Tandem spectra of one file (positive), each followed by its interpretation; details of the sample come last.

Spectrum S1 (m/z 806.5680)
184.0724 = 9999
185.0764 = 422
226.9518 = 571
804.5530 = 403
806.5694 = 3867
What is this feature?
Fragments are those of a phosphatidylcholine. Mass fits PC 38:6, C46H80NO8P, as [M+H]+. Eluted at 14.6 min.
Peak assignments: 184.0724: C5H15NO4P+ | 806.5694: precursor

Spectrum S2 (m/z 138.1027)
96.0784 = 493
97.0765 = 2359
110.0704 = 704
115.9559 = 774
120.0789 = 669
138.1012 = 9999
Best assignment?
The ion is C7H12N3+. Eluted at 14.6 min.
Peak assignments: 97.0765: C5H9N2+ | 110.0704: C5H8N3+ | 138.1012: precursor

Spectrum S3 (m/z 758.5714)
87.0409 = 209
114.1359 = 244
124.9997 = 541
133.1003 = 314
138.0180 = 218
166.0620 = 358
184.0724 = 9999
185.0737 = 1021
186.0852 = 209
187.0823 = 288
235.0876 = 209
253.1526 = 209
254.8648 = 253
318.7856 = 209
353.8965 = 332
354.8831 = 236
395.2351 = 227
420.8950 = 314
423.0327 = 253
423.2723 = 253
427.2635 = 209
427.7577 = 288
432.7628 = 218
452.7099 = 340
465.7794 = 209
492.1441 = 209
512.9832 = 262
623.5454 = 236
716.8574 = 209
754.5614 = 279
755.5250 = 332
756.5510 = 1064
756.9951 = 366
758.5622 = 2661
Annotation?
Level 3: PC 34:2 | C42H80NO8P | [M+H]+. Eluted at 11.6 min.
Peak assignments: 124.9997: C2H6O4P+ | 184.0724: C5H15NO4P+ | 758.5622: precursor

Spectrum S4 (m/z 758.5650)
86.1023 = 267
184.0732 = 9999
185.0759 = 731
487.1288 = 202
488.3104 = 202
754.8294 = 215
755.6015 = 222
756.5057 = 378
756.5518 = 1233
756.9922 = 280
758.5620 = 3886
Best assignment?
[M+H]+ of PC 34:2, C42H80NO8P (rule-based lipid annotation). Eluted at 11.7 min.
Peak assignments: 184.0732: C5H15NO4P+ | 758.5620: precursor

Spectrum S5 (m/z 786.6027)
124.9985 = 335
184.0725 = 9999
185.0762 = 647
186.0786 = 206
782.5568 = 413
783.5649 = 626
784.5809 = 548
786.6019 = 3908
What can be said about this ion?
Fragments are those of a phosphatidylcholine. Mass fits PC 36:2, C44H84NO8P, as [M+H]+. Eluted at 11.7 min.
Peak assignments: 184.0725: C5H15NO4P+ | 786.6019: precursor

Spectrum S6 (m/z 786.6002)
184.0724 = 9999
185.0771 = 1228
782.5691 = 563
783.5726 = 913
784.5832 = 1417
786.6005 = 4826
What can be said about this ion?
Lipid: PC 36:2 (C44H84NO8P, [M+H]+). Only the total of carbons and double bonds is known. Eluted at 11.7 min.
Peak assignments: 184.0724: C5H15NO4P+ | 786.6005: precursor

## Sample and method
Species: Mus musculus
Instrument: maXis
Sample metadata: health: autism spectrum disorder model
Title: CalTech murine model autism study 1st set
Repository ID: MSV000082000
